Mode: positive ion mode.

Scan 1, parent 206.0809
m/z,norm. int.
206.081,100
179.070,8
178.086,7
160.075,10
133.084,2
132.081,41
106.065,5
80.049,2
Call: The ion is C11H12NO3+. RT = 3.8 min

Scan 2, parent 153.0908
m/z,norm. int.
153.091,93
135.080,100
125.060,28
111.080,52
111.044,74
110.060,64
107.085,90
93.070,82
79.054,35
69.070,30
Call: The ion is C9H13O2+. Possibly formed in the source. RT = 3.8 min

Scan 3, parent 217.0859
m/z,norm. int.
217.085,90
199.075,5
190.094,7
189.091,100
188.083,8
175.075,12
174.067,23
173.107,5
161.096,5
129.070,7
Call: Fragment formulas: 189.091 C12H13O2+, 175.075 C11H11O2+. The ion is C13H13O3+. RT = 3.8 min

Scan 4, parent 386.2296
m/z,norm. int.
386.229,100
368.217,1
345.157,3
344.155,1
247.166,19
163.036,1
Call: The ion is C21H33NNaO4+. Another ion of the same compound would help confirm this. RT = 3.8 min

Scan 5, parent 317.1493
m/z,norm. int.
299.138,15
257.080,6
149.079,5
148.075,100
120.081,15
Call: Tentative composition C17H21N2O4+. RT = 3.9 min

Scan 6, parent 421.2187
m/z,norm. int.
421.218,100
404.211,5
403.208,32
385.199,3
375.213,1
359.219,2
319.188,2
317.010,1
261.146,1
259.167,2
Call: Fragment formulas: 403.208 C21H32NaO6+, 359.219 C20H32NaO4+, 319.188 C17H28NaO4+, 259.167 C15H24NaO2+. Ion C21H34NaO7+, likely [M+Na]+ of C21H34O7; structure open. RT = 3.9 min

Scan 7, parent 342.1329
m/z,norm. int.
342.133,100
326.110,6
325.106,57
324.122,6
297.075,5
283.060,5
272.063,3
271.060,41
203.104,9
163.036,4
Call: The ion is C19H20NO5+. RT = 3.9 min

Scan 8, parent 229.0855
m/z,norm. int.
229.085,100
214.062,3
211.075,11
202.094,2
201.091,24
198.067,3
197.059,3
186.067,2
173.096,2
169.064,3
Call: Main product ions: 211.075 C14H11O2+, 201.091 C13H13O2+, 197.059 C13H9O2+, 169.064 C12H9O+. The ion is C14H13O3+. RT = 3.9 min

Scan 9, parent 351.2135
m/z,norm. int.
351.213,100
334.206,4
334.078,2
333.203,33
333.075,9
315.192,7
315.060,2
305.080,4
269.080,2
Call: Ion C18H32NaO5+, likely [M+Na]+ of C18H32O5; structure open. RT = 3.9 min

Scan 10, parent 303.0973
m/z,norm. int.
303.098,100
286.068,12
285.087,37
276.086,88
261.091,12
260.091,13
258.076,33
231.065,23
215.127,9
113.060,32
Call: Peaks explained: 285.087 C15H13N2O4+, 276.086 C14H14NO5+, 260.091 C14H14NO4+, 258.076 C14H12NO4+, 231.065 C13H11O4+, 113.060 C6H9O2+. Tentative composition C15H15N2O5+. RT = 3.9 min

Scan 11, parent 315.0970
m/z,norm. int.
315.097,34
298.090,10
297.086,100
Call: Tentative composition C16H15N2O5+. RT = 3.9 min

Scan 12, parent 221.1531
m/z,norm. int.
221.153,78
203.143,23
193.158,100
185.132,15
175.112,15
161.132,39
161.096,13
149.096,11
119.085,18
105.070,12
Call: The ion is C14H21O2+. RT = 4.0 min

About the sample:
Sample origin: Alternaria
MS platform: Q Exactive
Time: 3 weeks
Method: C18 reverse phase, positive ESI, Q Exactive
Material: fungal culture extract
Extract: ethyl acetate
Title: Chemical and Genetic Fungal Diversity
Keywords: LCMS, ALTERNARIA
